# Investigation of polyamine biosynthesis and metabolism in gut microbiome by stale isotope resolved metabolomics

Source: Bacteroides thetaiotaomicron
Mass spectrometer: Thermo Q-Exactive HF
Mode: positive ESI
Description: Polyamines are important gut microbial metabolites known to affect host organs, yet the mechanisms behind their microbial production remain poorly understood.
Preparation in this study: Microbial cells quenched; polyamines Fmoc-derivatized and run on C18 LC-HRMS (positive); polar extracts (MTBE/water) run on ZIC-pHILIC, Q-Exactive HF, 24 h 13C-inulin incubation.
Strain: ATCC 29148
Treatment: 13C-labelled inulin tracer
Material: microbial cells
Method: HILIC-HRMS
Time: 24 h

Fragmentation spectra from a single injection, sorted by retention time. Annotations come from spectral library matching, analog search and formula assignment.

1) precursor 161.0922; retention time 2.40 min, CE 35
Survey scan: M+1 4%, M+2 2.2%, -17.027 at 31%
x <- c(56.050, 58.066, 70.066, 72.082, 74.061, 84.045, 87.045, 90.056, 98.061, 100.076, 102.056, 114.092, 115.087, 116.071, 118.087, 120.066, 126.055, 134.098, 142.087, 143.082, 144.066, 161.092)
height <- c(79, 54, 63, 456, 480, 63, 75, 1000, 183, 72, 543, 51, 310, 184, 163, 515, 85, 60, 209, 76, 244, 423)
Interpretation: Ion formula C6H13N2O3+; adduct and structure open. Likely class: Carboxylic acids and derivatives. Estimated probability 1.00.
Peak assignments: m/z 56.050 C3H6N+; m/z 58.066 C3H8N+; m/z 70.066 C4H8N+; m/z 72.082 C4H10N+; m/z 74.061 C3H8NO+; m/z 84.045 C4H6NO+; m/z 87.045 C4H7O2+; m/z 90.056 C3H8NO2+; m/z 98.061 C5H8NO+; m/z 100.076 C5H10NO+; m/z 102.056 C4H8NO2+; m/z 115.087 C5H11N2O+; m/z 116.071 C5H10NO2+; m/z 118.087 C5H12NO2+; m/z 120.066 C4H10NO3+; m/z 126.055 C6H8NO2+; m/z 143.082 C6H11N2O2+; m/z 144.066 C6H10NO3+; m/z 161.092 C6H13N2O3+ (precursor)

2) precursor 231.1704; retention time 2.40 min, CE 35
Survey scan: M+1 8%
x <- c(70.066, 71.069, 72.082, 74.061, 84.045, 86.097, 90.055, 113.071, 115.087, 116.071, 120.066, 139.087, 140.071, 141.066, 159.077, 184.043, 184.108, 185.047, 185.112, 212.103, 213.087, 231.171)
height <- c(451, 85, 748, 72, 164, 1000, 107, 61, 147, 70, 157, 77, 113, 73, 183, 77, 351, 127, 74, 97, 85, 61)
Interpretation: Ion formula C11H23N2O3+; adduct and structure open. Likely class: Carboxylic acids and derivatives. Estimated probability 1.00.
Peak assignments: m/z 70.066 C4H8N+; m/z 72.082 C4H10N+; m/z 74.061 C3H8NO+; m/z 84.045 C4H6NO+; m/z 86.097 C5H12N+; m/z 90.055 C3H8NO2+; m/z 113.071 C5H9N2O+; m/z 115.087 C5H11N2O+; m/z 116.071 C5H10NO2+; m/z 120.066 C4H10NO3+; m/z 159.077 C6H11N2O3+; m/z 231.171 C11H23N2O3+ (precursor)

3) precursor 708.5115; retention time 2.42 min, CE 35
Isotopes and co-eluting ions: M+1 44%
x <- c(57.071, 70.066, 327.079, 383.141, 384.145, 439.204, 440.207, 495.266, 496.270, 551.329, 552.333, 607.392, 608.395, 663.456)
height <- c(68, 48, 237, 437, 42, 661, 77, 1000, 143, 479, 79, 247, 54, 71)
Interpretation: Not annotated.

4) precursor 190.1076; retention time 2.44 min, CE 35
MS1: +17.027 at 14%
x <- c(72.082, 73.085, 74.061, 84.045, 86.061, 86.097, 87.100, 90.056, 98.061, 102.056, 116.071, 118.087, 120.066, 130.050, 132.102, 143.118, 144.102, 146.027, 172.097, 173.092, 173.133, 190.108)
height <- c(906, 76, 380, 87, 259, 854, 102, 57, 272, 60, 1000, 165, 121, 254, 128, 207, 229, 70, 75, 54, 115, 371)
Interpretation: Ion formula C8H16NO4+; adduct and structure open. Likely class: Carboxylic acids and derivatives. Estimated probability 1.00.
Peak assignments: m/z 72.082 C4H10N+; m/z 74.061 C3H8NO+; m/z 84.045 C4H6NO+; m/z 86.061 C4H8NO+; m/z 86.097 C5H12N+; m/z 90.056 C3H8NO2+; m/z 98.061 C5H8NO+; m/z 102.056 C4H8NO2+; m/z 116.071 C5H10NO2+; m/z 118.087 C5H12NO2+; m/z 120.066 C4H10NO3+; m/z 130.050 C5H8NO3+; m/z 132.102 C6H14NO2+; m/z 144.102 C7H14NO2+; m/z 172.097 C8H14NO3+; m/z 190.108 C8H16NO4+ (precursor)

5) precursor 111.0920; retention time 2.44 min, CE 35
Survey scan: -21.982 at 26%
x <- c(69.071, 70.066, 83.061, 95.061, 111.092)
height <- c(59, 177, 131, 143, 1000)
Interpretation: Ion formula C6H11N2+; adduct and structure open. Estimated probability 0.99.
Peak assignments: m/z 69.071 C5H9+; m/z 70.066 C4H8N+; m/z 83.061 C4H7N2+; m/z 95.061 C5H7N2+; m/z 111.092 C6H11N2+ (precursor)

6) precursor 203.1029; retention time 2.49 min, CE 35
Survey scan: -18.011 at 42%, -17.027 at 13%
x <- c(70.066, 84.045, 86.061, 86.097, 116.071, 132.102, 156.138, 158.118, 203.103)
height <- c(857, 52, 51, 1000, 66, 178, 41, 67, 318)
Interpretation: Likely formula C8H14N2O4 ([M+H]+, ion C8H15N2O4+). Likely class: Carboxylic acids and derivatives. Estimated probability 0.94.
Peak assignments: m/z 70.066 C4H8N+; m/z 84.045 C4H6NO+; m/z 86.061 C4H8NO+; m/z 86.097 C5H12N+; m/z 116.071 C5H10NO2+; m/z 132.102 C6H14NO2+; m/z 203.103 C8H15N2O4+ (precursor)

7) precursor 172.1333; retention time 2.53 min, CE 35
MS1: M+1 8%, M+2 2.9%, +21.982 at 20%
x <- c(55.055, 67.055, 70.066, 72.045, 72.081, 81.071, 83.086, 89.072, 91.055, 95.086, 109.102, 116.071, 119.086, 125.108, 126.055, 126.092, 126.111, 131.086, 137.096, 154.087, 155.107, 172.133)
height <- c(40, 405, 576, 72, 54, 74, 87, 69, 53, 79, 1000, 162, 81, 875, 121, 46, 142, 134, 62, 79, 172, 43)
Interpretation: Ion formula C9H18NO2+; adduct and structure open. Estimated probability 0.99.
Peak assignments: m/z 55.055 C4H7+; m/z 67.055 C5H7+; m/z 70.066 C4H8N+; m/z 72.045 C3H6NO+; m/z 72.081 C4H10N+; m/z 81.071 C6H9+; m/z 83.086 C6H11+; m/z 91.055 C7H7+; m/z 95.086 C7H11+; m/z 109.102 C8H13+; m/z 116.071 C5H10NO2+; m/z 119.086 C9H11+; m/z 126.092 C7H12NO+; m/z 137.096 C9H13O+; m/z 155.107 C9H15O2+; m/z 172.133 C9H18NO2+ (precursor)

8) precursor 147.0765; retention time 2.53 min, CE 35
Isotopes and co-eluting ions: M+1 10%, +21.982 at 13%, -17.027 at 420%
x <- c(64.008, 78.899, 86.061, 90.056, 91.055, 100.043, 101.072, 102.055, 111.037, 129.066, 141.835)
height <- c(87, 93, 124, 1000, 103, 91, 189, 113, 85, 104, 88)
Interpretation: Likely formula C5H10N2O3 ([M+H]+, ion C5H11N2O3+). Estimated probability 0.96.
Peak assignments: m/z 86.061 C4H8NO+; m/z 90.056 C3H8NO2+; m/z 101.072 C4H9N2O+; m/z 102.055 C4H8NO2+; m/z 129.066 C5H9N2O2+
Structure candidates for C5H10N2O3 [M+H]+, most likely first: Glycyl-Alanine, CC(NC(=O)CN)C(=O)O, p=46%; glycylsarcosine, CN(CC(=O)O)C(=O)CN, p=33%; other, p=21%

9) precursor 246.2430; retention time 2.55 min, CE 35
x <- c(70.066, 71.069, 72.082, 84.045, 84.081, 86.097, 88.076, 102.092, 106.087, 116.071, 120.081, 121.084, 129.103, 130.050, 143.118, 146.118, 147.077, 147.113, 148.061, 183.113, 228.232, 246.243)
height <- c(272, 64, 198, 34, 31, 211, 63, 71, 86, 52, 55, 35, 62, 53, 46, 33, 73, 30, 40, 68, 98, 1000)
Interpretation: Ion formula C14H32NO2+; adduct and structure open. Estimated probability 0.98.
Peak assignments: m/z 70.066 C4H8N+; m/z 72.082 C4H10N+; m/z 84.081 C5H10N+; m/z 86.097 C5H12N+; m/z 88.076 C4H10NO+; m/z 102.092 C5H12NO+; m/z 106.087 C4H12NO2+; m/z 146.118 C7H16NO2+; m/z 228.232 C14H30NO+; m/z 246.243 C14H32NO2+ (precursor)
Structure candidates for C14H28O2 [M+NH4]+, most likely first: Myristic acid, CCCCCCCCCCCCCC(=O)O, p=30%; Ethyl dodecanoate, CCCCCCCCCCCC(=O)OCC, p=17%; other, p=53%

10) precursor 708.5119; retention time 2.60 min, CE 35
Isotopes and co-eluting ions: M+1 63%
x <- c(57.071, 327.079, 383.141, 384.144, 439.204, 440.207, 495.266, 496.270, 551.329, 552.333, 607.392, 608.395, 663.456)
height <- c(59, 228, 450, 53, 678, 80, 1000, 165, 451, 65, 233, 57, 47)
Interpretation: Unassigned.

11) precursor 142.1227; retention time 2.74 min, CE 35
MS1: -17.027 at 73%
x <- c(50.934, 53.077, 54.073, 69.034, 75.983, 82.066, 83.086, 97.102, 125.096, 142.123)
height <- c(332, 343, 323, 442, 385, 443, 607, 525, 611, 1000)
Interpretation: Ion formula C8H16NO+; adduct and structure open. Estimated probability 0.95.
Peak assignments: m/z 69.034 C4H5O+; m/z 82.066 C5H8N+; m/z 83.086 C6H11+; m/z 97.102 C7H13+; m/z 125.096 C8H13O+; m/z 142.123 C8H16NO+ (precursor)

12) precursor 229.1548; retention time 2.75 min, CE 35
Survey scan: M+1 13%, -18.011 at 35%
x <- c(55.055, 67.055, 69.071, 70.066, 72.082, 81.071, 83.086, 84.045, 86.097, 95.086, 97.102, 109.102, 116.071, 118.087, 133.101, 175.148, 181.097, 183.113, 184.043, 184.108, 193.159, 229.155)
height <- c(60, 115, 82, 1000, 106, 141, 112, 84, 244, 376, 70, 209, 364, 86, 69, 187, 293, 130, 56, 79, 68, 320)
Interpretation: Likely formula C11H20N2O3 ([M+H]+, ion C11H21N2O3+). Likely class: Carboxylic acids and derivatives. Estimated probability 0.98.
Peak assignments: m/z 55.055 C4H7+; m/z 67.055 C5H7+; m/z 69.071 C5H9+; m/z 70.066 C4H8N+; m/z 72.082 C4H10N+; m/z 81.071 C6H9+; m/z 83.086 C6H11+; m/z 84.045 C4H6NO+; m/z 86.097 C5H12N+; m/z 95.086 C7H11+; m/z 97.102 C7H13+; m/z 109.102 C8H13+; m/z 116.071 C5H10NO2+; m/z 118.087 C5H12NO2+; m/z 133.101 C10H13+; m/z 181.097 C9H13N2O2+; m/z 183.113 C9H15N2O2+; m/z 229.155 C11H21N2O3+ (precursor)

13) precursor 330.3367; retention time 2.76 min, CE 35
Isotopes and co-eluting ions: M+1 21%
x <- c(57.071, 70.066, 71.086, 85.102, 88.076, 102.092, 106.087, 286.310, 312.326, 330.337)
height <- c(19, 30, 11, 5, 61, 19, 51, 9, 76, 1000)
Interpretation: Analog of Lauryldiethanolamine (CCCCCCCCCCCCN(CCO)CCO); mass difference +56.0626, +C4H8. Likely C20H43NO2, observed as [M+H]+. Probably C4H8 more (longer chain); the site is not known. The formula is firmer than the structure.
Peak assignments: m/z 57.071 C4H9+; m/z 70.066 C4H8N+; m/z 71.086 C5H11+; m/z 85.102 C6H13+; m/z 88.076 C4H10NO+; m/z 102.092 C5H12NO+; m/z 106.087 C4H12NO2+; m/z 312.326 C20H42NO+; m/z 330.337 C20H44NO2+ (precursor)

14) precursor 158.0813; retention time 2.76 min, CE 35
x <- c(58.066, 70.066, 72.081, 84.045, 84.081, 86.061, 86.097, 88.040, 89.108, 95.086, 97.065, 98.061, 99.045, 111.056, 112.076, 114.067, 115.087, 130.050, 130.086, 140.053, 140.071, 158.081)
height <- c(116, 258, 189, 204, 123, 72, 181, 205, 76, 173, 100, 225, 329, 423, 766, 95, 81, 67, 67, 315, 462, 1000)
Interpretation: Likely formula C7H11NO3 ([M+H]+, ion C7H12NO3+). Estimated probability 0.91.
Peak assignments: m/z 58.066 C3H8N+; m/z 70.066 C4H8N+; m/z 72.081 C4H10N+; m/z 84.045 C4H6NO+; m/z 84.081 C5H10N+; m/z 86.061 C4H8NO+; m/z 86.097 C5H12N+; m/z 88.040 C3H6NO2+; m/z 97.065 C6H9O+; m/z 98.061 C5H8NO+; m/z 99.045 C5H7O2+; m/z 112.076 C6H10NO+; m/z 130.050 C5H8NO3+; m/z 130.086 C6H12NO2+; m/z 140.071 C7H10NO2+; m/z 158.081 C7H12NO3+ (precursor)
Structure candidates for C7H11NO3 [M+H]+, most likely first: Paramethadione, CCC1(C)OC(=O)N(C)C1=O, p=7%; N-acetylproline, CC(=O)N1CCCC1C(=O)O, p=4%; other, p=89%

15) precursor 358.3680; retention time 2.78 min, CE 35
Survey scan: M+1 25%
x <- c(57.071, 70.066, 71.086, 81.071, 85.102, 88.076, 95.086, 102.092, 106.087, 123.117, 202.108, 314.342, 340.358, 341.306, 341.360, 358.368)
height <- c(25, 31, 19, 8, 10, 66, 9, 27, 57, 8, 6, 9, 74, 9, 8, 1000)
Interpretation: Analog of Lauryldiethanolamine (CCCCCCCCCCCCN(CCO)CCO); mass difference +84.0939, +C6H12. So [M+H]+ of C22H47NO2. Probably C6H12 more (longer chain); the site is not known. The formula is firmer than the structure.
Peak assignments: m/z 57.071 C4H9+; m/z 70.066 C4H8N+; m/z 71.086 C5H11+; m/z 85.102 C6H13+; m/z 88.076 C4H10NO+; m/z 102.092 C5H12NO+; m/z 106.087 C4H12NO2+; m/z 358.368 C22H48NO2+ (precursor)

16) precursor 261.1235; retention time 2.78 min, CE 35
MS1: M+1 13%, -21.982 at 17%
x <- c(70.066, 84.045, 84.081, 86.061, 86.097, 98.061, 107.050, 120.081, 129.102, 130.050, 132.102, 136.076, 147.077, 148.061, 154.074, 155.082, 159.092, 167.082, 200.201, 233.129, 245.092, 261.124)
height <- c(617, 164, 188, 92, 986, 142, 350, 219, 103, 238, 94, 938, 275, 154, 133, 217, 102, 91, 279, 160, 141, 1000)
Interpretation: Ion formula C14H17N2O3+; adduct and structure open. Likely class: Carboxylic acids and derivatives. Estimated probability 1.00.
Peak assignments: m/z 70.066 C4H8N+; m/z 84.045 C4H6NO+; m/z 84.081 C5H10N+; m/z 86.061 C4H8NO+; m/z 86.097 C5H12N+; m/z 98.061 C5H8NO+; m/z 107.050 C7H7O+; m/z 120.081 C8H10N+; m/z 129.102 C6H13N2O+; m/z 130.050 C5H8NO3+; m/z 136.076 C8H10NO+; m/z 147.077 C5H11N2O3+; m/z 154.074 C7H10N2O2+•; m/z 155.082 C7H11N2O2+; m/z 159.092 C10H11N2+; m/z 167.082 C8H11N2O2+; m/z 233.129 C13H17N2O2+; m/z 245.092 C13H13N2O3+; m/z 261.124 C14H17N2O3+ (precursor)

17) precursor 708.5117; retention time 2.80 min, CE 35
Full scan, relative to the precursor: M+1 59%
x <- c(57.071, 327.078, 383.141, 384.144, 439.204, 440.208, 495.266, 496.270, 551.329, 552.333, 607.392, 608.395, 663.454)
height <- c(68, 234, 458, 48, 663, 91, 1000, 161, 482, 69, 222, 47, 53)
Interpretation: No confident match or formula.

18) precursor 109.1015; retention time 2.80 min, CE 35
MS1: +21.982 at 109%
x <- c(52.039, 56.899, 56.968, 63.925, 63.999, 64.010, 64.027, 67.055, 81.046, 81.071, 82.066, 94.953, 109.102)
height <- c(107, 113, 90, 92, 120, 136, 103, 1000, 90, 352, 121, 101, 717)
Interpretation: Ion formula C8H13+; adduct and structure open. Possibly formed in the source. Estimated probability 0.95.
Peak assignments: m/z 67.055 C5H7+; m/z 81.071 C6H9+; m/z 109.102 C8H13+ (precursor)

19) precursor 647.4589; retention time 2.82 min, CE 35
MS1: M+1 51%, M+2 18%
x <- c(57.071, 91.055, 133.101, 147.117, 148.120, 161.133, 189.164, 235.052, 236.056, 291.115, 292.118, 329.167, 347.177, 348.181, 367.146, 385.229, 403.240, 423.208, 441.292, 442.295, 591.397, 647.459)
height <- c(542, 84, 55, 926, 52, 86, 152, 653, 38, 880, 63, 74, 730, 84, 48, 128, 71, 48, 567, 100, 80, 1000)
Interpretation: Likely formula C42H63O3P ([M+H]+, ion C42H64O3P+). Likely class: Benzene and substituted derivatives. Estimated probability 0.95.
Peak assignments: m/z 57.071 C4H9+; m/z 91.055 C7H7+; m/z 133.101 C10H13+; m/z 147.117 C11H15+; m/z 161.133 C12H17+; m/z 189.164 C14H21+; m/z 235.052 C12H12O3P+; m/z 291.115 C16H20O3P+; m/z 347.177 C20H28O3P+; m/z 367.146 C22H24O3P+; m/z 591.397 C38H56O3P+; m/z 647.459 C42H64O3P+ (precursor)
Structure candidates for C42H63O3P [M+H]+, most likely first: Irgafos 168, CC(C)(C)c1ccc(OP(Oc2ccc(C(C)(C)C)cc2C(C)(C)C)Oc2ccc(C(C)(C)C)cc2C(C)(C)C)c(C(C)(C)C)c1, p=30%; tris(3,5-ditert-butylphenyl) phosphite, CC(C)(C)c1cc(OP(Oc2cc(C(C)(C)C)cc(C(C)(C)C)c2)Oc2cc(C(C)(C)C)cc(C(C)(C)C)c2)cc(C(C)(C)C)c1, p=7%; other, p=63%

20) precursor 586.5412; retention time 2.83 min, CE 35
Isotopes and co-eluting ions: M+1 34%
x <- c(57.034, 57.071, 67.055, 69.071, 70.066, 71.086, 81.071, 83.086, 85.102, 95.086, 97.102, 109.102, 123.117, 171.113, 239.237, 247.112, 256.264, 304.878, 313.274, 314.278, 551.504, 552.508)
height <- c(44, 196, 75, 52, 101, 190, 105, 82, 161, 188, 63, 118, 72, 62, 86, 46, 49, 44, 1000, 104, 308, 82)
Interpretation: Ion formula C35H72NO5+; adduct and structure open. Estimated probability 1.00.
Peak assignments: m/z 57.034 C3H5O+; m/z 57.071 C4H9+; m/z 67.055 C5H7+; m/z 69.071 C5H9+; m/z 71.086 C5H11+; m/z 81.071 C6H9+; m/z 83.086 C6H11+; m/z 85.102 C6H13+; m/z 95.086 C7H11+; m/z 97.102 C7H13+; m/z 109.102 C8H13+; m/z 123.117 C9H15+; m/z 239.237 C16H31O+; m/z 256.264 C16H34NO+; m/z 313.274 C19H37O3+; m/z 551.504 C35H67O4+

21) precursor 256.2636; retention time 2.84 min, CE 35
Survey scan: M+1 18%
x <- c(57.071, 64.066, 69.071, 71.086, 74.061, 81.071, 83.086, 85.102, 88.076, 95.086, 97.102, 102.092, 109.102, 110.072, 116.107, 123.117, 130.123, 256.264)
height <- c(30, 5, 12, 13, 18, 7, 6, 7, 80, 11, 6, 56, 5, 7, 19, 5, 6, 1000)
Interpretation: Palmitamide, C16H33NO, [M+H]+, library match (level 2). SMILES CCCCCCCCCCCCCCCC(N)=O Chain isomers are possible. Class: Lipids and lipid-like molecules / Fatty Acyls.
Peak assignments: m/z 57.071 C4H9+; m/z 69.071 C5H9+; m/z 71.086 C5H11+; m/z 74.061 C3H8NO+; m/z 81.071 C6H9+; m/z 83.086 C6H11+; m/z 85.102 C6H13+; m/z 88.076 C4H10NO+; m/z 95.086 C7H11+; m/z 97.102 C7H13+; m/z 102.092 C5H12NO+; m/z 109.102 C8H13+; m/z 116.107 C6H14NO+; m/z 130.123 C7H16NO+; m/z 256.264 C16H34NO+ (precursor)

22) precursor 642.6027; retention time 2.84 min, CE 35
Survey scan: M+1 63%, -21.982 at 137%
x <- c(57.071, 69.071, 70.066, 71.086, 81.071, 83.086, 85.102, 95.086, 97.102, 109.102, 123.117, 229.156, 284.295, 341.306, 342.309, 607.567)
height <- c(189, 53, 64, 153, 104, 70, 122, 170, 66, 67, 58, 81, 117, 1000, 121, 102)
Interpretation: Tentative composition C39H80NO5+.
Peak assignments: m/z 57.071 C4H9+; m/z 69.071 C5H9+; m/z 71.086 C5H11+; m/z 81.071 C6H9+; m/z 83.086 C6H11+; m/z 85.102 C6H13+; m/z 95.086 C7H11+; m/z 97.102 C7H13+; m/z 109.102 C8H13+; m/z 123.117 C9H15+; m/z 341.306 C21H41O3+; m/z 607.567 C39H75O4+

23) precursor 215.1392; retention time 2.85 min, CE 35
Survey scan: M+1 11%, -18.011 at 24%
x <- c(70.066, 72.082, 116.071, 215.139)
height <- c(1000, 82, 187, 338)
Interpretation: Level 2: H-Pro-Val-OH | C10H18N2O3 | [M+H]+ | CC(C)C(NC(=O)C1CCCN1)C(=O)O. (Organic acids and derivatives > Carboxylic acids and derivatives).
Peak assignments: m/z 70.066 C4H8N+ pyrrolinium (proline/pyrrolidine immonium); m/z 72.082 C4H10N+ valine immonium; m/z 116.071 C5H10NO2+ from *NC(C(=O)O)C(C)C; m/z 215.139 C10H19N2O3+ (precursor)

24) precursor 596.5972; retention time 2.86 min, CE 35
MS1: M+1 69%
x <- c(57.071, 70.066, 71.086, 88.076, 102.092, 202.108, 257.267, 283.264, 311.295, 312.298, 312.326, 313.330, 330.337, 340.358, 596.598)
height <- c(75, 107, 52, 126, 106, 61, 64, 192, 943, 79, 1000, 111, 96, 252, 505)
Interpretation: Ion formula C38H78NO3+; adduct and structure open. Likely class: Fatty Acyls. Estimated probability 1.00.
Peak assignments: m/z 57.071 C4H9+; m/z 71.086 C5H11+; m/z 283.264 C18H35O2+; m/z 311.295 C20H39O2+; m/z 312.326 C20H42NO+; m/z 340.358 C22H46NO+; m/z 596.598 C38H78NO3+ (precursor)

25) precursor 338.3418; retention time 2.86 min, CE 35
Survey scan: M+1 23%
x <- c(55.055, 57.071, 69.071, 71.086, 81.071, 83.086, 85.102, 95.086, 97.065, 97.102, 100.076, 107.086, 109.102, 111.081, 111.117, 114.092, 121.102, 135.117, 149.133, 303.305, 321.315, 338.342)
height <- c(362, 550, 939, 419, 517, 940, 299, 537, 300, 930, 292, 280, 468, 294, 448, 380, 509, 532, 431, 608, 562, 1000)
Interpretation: Lipid FA 22:1 amide (C22H43NO, [M+H]+), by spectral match. Belongs to fatty acid amide.
Peak assignments: m/z 55.055 C4H7+; m/z 57.071 C4H9+; m/z 69.071 C5H9+; m/z 71.086 C5H11+; m/z 81.071 C6H9+; m/z 83.086 C6H11+; m/z 85.102 C6H13+; m/z 95.086 C7H11+; m/z 97.065 C6H9O+; m/z 97.102 C7H13+; m/z 100.076 C5H10NO+; m/z 107.086 C8H11+; m/z 109.102 C8H13+; m/z 111.081 C7H11O+; m/z 111.117 C8H15+; m/z 114.092 C6H12NO+; m/z 121.102 C9H13+; m/z 135.117 C10H15+; m/z 149.133 C11H17+; m/z 303.305 C22H39+; m/z 321.315 C22H41O+; m/z 338.342 C22H44NO+ (precursor)
